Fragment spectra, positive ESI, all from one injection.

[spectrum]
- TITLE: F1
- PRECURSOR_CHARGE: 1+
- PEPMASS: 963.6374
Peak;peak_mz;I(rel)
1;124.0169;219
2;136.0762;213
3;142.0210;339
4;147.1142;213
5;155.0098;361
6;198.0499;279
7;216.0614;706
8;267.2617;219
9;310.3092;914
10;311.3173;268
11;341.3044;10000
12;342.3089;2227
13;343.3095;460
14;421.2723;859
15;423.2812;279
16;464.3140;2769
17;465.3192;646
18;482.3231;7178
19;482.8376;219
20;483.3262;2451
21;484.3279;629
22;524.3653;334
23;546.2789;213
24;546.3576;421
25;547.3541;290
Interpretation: Composition C46H97N2O14P2+; not identified further. (p = 0.95). Retention time: 4.2 min.
Peak assignments: m/z 310.3092 C20H40NO+; m/z 341.3044 C21H41O3+; m/z 482.3231 C23H49NO7P+

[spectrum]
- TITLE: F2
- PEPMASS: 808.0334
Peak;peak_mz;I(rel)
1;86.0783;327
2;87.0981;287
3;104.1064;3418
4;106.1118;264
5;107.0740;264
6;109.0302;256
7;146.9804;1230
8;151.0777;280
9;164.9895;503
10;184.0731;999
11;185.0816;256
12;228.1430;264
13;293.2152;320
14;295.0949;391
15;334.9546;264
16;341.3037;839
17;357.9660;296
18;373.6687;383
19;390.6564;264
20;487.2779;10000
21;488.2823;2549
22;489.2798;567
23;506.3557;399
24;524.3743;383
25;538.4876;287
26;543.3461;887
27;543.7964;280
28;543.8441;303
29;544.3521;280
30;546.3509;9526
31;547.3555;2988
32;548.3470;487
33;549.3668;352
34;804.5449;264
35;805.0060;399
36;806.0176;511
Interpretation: No confident match or formula. Retention time: 4.3 min.

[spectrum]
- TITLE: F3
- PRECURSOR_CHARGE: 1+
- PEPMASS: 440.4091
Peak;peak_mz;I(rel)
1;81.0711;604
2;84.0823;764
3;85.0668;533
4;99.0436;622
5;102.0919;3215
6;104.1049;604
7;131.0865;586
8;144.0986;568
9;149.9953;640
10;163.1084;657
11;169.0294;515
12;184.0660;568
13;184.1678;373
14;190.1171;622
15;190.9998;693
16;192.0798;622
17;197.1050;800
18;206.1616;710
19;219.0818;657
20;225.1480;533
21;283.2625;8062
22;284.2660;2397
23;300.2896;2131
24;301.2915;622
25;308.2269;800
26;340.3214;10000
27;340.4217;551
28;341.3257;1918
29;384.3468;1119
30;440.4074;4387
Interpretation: Ion C27H54NO3+, likely [M+H]+ of C27H53NO3; structure open. (p = 0.93). Retention time: 4.3 min.
Peak assignments: m/z 99.0436 C5H7O2+; m/z 102.0919 C5H12NO+; m/z 225.1480 C13H21O3+; m/z 283.2625 C18H35O2+; m/z 300.2896 C18H38NO2+; m/z 340.3214 C21H42NO2+; m/z 384.3468 C23H46NO3+ (loss of C4H8); m/z 440.4074 C27H54NO3+ (precursor)
Candidates for C27H53NO3 [M+H]+, with the chance of each: CCCCCCCCCCCCCCCC(=O)OCCN1C(C)(C)CC(O)CC1(C)C (in silico): 21%; other: 79%

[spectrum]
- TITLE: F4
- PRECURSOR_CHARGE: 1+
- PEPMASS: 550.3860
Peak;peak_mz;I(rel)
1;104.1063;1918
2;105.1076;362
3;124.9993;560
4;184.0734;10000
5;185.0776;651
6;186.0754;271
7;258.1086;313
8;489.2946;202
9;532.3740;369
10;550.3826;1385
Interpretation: Level 3: LPC 20:1 | C28H56NO7P | [M+H]+. Retention time: 4.5 min.
Peak assignments: m/z 104.1063 C5H14NO+; m/z 124.9993 C2H6O4P+; m/z 184.0734 C5H15NO4P+; m/z 550.3826 C28H57NO7P+ (precursor)

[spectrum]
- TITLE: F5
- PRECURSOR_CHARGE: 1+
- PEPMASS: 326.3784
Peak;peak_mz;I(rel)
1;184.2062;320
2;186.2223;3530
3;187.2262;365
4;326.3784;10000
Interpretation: [M]+ of C22H48N: Didecyl-dimethylammonium, CCCCCCCCCC[N+](C)(C)CCCCCCCCCC, or an isomer much like it. (p = 0.95). Retention time: 4.5 min.
Peak assignments: m/z 184.2062 C12H26N+; m/z 186.2223 C12H28N+; m/z 326.3784 C22H48N+ (precursor)
Candidates for C22H48N [M]+, with the chance of each: Didecyl-dimethylammonium, CCCCCCCCCC[N+](C)(C)CCCCCCCCCC: 48%; other: 52%

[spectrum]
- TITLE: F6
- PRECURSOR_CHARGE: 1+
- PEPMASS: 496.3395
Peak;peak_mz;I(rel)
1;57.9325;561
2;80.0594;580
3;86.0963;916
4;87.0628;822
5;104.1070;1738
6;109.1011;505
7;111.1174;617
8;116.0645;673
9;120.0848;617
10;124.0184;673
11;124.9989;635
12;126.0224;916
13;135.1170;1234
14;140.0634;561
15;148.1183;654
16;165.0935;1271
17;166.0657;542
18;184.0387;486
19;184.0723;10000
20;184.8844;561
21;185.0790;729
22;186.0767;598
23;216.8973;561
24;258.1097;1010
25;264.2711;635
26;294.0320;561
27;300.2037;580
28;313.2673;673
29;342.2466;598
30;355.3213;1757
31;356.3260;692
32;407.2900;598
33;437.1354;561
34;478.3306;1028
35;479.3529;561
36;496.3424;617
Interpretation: Composition C24H51NO7P+; not identified further. (p = 1.00). Retention time: 4.6 min.
Peak assignments: m/z 86.0963 C5H12N+; m/z 104.1070 C5H14NO+; m/z 109.1011 C8H13+; m/z 111.1174 C8H15+; m/z 124.9989 C2H6O4P+; m/z 135.1170 C10H15+; m/z 166.0657 C12H8N+; m/z 184.0723 C5H15NO4P+; m/z 258.1097 C8H21NO6P+; m/z 355.3213 C22H43O3+; m/z 496.3424 C24H51NO7P+ (precursor)

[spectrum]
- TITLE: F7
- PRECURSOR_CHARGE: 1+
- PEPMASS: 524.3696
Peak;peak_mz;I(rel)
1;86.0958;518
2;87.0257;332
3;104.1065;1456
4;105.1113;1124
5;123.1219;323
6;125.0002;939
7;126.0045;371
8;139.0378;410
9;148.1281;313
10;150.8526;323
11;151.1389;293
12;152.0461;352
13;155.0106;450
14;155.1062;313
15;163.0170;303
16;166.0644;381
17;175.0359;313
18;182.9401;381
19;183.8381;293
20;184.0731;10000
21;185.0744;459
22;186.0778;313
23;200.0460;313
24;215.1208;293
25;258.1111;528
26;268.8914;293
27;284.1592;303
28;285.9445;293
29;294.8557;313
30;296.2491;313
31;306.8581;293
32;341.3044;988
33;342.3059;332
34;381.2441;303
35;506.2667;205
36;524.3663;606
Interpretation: Level 3: LPC 18:0 | C26H54NO7P | [M+H]+. Branching and the place of the chain on the backbone are not determined. Retention time: 4.7 min.
Peak assignments: m/z 86.0958 C5H12N+; m/z 104.1065 C5H14NO+; m/z 125.0002 C2H6O4P+; m/z 155.0106 C3H8O5P+; m/z 184.0731 C5H15NO4P+; m/z 341.3044 C21H41O3+; m/z 524.3663 C26H55NO7P+ (precursor)

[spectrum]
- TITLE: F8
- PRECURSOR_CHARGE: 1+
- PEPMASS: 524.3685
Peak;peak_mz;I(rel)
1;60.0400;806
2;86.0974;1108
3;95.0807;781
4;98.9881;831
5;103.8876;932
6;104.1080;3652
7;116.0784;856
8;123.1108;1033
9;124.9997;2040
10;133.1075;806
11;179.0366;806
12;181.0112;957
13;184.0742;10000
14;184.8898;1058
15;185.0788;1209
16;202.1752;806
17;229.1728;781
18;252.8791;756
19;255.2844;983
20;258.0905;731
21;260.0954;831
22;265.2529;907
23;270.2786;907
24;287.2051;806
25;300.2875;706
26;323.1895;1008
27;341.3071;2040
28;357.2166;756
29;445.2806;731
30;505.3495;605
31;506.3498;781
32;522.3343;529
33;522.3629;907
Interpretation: Fragments are those of a lysophosphatidylcholine. Mass fits LPC 18:0, C26H54NO7P, as [M+H]+. Branching and the place of the chain on the backbone are not determined. Retention time: 5.1 min.
Peak assignments: m/z 124.9997 C2H6O4P+; m/z 265.2529 C18H33O+; m/z 270.2786 C17H36NO+; m/z 341.3071 C24H39N+•

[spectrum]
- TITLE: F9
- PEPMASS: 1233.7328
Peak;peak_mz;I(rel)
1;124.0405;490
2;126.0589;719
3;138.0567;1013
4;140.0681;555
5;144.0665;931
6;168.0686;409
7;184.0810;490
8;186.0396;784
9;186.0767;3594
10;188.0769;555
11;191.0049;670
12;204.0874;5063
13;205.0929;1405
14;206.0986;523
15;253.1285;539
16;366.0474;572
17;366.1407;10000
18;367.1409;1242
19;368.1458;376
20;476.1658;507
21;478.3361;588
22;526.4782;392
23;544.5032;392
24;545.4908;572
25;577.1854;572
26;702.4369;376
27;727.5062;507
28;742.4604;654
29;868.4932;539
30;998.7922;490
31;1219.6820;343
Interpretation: Unassigned. Retention time: 5.2 min.

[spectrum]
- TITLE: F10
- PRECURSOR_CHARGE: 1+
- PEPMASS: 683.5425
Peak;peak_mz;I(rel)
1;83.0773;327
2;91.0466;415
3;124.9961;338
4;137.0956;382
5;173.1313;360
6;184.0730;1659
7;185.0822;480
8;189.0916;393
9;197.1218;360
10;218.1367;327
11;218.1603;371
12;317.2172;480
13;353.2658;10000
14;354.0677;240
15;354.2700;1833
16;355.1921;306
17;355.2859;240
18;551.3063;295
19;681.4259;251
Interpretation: Composition C38H76NaO8+; not identified further. (p = 0.95). Retention time: 5.3 min.
Peak assignments: m/z 184.0730 C9H12O4+•; m/z 353.2658 C19H38NaO4+

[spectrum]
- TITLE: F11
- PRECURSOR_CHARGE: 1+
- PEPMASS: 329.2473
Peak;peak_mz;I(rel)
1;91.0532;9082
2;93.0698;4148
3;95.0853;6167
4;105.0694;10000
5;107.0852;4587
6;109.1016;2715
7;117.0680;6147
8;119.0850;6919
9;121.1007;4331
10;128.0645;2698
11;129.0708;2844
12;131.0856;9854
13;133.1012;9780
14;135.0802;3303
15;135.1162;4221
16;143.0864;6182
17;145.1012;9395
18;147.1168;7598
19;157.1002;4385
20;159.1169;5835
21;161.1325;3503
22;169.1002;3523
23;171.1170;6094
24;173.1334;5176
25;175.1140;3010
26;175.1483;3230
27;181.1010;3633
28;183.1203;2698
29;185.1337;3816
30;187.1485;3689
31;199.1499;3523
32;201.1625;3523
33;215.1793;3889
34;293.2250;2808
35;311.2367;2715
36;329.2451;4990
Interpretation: Composition C22H33O2+; not identified further. Likely class: Fatty Acyls. (p = 1.00). Retention time: 5.4 min.
Peak assignments: m/z 91.0532 C7H7+; m/z 93.0698 C7H9+; m/z 95.0853 C7H11+; m/z 105.0694 C8H9+; m/z 107.0852 C8H11+; m/z 109.1016 C8H13+; m/z 119.0850 C9H11+; m/z 121.1007 C9H13+; m/z 131.0856 C10H11+; m/z 133.1012 C10H13+; m/z 135.0802 C9H11O+; m/z 135.1162 C10H15+; m/z 143.0864 C11H11+; m/z 145.1012 C11H13+; m/z 147.1168 C11H15+; m/z 157.1002 C12H13+; m/z 159.1169 C12H15+; m/z 161.1325 C12H17+; m/z 169.1002 C13H13+; m/z 171.1170 C13H15+; m/z 175.1483 C13H19+; m/z 187.1485 C14H19+; m/z 215.1793 C16H23+; m/z 311.2367 C22H31O+ (loss of H2O); m/z 329.2451 C22H33O2+ (precursor)

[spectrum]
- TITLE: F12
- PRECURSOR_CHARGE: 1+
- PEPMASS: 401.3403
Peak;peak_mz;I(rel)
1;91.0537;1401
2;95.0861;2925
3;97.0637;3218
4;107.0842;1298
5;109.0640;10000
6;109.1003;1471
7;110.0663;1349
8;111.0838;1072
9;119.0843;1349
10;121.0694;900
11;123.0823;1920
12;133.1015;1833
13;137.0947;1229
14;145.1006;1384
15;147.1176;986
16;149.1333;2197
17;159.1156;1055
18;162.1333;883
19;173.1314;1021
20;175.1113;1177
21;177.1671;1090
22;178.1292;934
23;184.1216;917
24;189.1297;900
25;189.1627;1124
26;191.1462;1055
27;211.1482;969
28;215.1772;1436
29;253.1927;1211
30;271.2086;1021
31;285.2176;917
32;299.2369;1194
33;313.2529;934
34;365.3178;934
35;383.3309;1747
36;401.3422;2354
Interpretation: Composition C27H45O2+; not identified further. Likely class: Steroids and steroid derivatives. (p = 0.94). Retention time: 5.7 min.
Peak assignments: m/z 91.0537 C7H7+; m/z 95.0861 C7H11+; m/z 109.0640 C7H9O+; m/z 109.1003 C8H13+; m/z 133.1015 C10H13+; m/z 145.1006 C11H13+; m/z 147.1176 C11H15+; m/z 149.1333 C11H17+; m/z 173.1314 C13H17+; m/z 175.1113 C12H15O+; m/z 189.1627 C14H21+; m/z 211.1482 C16H19+; m/z 299.2369 C21H31O+; m/z 313.2529 C22H33O+ (loss of C5H12O); m/z 383.3309 C27H43O+ (loss of H2O); m/z 401.3422 C27H45O2+ (precursor)
Candidates for C27H44O2 [M+H]+, with the chance of each: CC(C)CCCC(C)C1(O)CCC2C3CCC4=CC(=O)CCC4(C)C3CCC21C: 5%; 7-alpha-hydroxy-4-cholesten-3-one, CC(C)CCCC(C)C1CCC2C3C(O)CC4=CC(=O)CCC4(C)C3CCC12C: 4%; 7-Oxocholesterol, CC(C)CCCC(C)C1CCC2C3C(=O)C=C4CC(O)CCC4(C)C3CCC12C: 4%; CC(C)CC(O)CC(C)C1CCC2C3CCC4=CC(=O)CCC4(C)C3CCC12C: 4%; other: 83%

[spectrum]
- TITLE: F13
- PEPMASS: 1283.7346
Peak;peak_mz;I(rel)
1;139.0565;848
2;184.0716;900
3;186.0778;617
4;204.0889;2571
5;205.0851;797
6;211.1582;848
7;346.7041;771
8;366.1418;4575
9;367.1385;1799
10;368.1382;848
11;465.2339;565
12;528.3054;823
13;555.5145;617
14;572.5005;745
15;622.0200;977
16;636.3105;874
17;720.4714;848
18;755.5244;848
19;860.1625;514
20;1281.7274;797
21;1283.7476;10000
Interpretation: Unassigned. Retention time: 6.0 min.

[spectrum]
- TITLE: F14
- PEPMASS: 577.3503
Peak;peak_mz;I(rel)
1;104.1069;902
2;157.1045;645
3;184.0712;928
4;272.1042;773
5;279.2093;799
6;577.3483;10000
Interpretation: Unknown. Retention time: 6.5 min.

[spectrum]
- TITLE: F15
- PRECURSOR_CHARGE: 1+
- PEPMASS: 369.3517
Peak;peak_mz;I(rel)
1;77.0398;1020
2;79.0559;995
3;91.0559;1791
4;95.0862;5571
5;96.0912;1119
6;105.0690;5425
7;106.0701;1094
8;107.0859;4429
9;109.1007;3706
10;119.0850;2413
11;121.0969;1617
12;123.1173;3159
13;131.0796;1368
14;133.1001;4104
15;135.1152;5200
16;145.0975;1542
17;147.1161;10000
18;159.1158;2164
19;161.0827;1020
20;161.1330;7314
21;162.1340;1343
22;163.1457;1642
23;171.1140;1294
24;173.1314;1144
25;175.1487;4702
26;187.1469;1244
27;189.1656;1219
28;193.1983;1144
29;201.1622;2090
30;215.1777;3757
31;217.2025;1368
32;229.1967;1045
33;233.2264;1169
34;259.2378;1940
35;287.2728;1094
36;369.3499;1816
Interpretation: Composition C27H45+; not identified further. (p = 0.97). Retention time: 6.8 min.
Peak assignments: m/z 95.0862 C7H11+; m/z 105.0690 C8H9+; m/z 107.0859 C8H11+; m/z 109.1007 C8H13+; m/z 119.0850 C9H11+; m/z 123.1173 C9H15+; m/z 133.1001 C10H13+; m/z 147.1161 C11H15+; m/z 159.1158 C12H15+; m/z 161.1330 C12H17+; m/z 173.1314 C13H17+; m/z 175.1487 C13H19+; m/z 233.2264 C17H29+; m/z 287.2728 C21H35+ (loss of C6H10); m/z 369.3499 C27H45+ (precursor)

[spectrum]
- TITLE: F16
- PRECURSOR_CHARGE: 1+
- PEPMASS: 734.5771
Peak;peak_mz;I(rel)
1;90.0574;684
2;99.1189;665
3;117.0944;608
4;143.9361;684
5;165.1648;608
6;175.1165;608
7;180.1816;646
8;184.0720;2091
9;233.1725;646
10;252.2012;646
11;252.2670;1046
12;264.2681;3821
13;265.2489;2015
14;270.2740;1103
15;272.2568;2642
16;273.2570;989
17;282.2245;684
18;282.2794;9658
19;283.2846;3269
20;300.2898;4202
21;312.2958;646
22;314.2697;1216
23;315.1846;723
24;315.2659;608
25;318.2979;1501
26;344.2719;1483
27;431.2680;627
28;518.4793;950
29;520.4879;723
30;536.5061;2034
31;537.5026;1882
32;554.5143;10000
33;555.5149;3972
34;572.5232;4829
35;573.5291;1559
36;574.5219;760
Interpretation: Ion C40H80NO10+, likely [M+H]+ of C40H79NO10; structure open. Likely class: Sphingolipids. (p = 0.93). Retention time: 6.9 min.
Peak assignments: m/z 184.0720 C9H12O4+•; m/z 264.2681 C18H34N+; m/z 273.2570 C20H33+; m/z 282.2794 C18H36NO+; m/z 300.2898 C18H38NO2+; m/z 314.2697 C18H36NO3+; m/z 537.5026 C38H65O+; m/z 554.5143 C34H68NO4+; m/z 572.5232 C34H70NO5+

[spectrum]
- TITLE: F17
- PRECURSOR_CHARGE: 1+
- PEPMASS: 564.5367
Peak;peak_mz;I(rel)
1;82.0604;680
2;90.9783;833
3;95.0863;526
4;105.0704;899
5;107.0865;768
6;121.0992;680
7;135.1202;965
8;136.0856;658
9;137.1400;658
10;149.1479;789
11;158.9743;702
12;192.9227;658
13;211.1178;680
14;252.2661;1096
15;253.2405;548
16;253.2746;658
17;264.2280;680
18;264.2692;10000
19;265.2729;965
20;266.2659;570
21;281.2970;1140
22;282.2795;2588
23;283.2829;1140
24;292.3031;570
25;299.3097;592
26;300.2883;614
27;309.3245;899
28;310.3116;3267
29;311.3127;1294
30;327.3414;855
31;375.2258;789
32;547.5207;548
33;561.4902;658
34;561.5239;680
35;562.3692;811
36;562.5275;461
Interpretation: Head-group and chain ions give ceramide: Cer 18:1;O2/18:1, C36H69NO3, [M+H]+. Retention time: 7.5 min.
Peak assignments: m/z 95.0863 C7H11+; m/z 105.0704 C8H9+; m/z 264.2692 C18H34N+; m/z 282.2795 C18H36NO+

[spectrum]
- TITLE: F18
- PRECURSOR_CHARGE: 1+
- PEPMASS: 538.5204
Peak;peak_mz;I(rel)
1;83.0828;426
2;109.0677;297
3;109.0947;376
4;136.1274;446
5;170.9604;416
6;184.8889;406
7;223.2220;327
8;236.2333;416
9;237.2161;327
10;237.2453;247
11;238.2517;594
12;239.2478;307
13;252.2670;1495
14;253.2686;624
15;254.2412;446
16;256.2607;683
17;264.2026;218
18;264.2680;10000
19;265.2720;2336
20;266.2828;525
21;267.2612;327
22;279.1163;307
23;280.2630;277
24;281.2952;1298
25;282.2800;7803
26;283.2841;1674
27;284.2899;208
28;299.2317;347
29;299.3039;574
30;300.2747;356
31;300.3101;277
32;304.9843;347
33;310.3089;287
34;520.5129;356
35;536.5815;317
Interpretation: Fragments are those of a ceramide. Mass fits Cer 18:1;O2/16:0, C34H67NO3, as [M+H]+. Double-bond positions are not determined. Retention time: 7.5 min.
Peak assignments: m/z 264.2680 C18H34N+

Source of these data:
Species: Mus musculus
Acquired on: impact
Study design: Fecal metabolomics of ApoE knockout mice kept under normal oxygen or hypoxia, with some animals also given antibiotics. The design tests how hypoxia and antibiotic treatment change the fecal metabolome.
Genotype: ApoE knockout
Material: feces
Study: ApoE-Knockout Mice Hypoxia Antibiotics
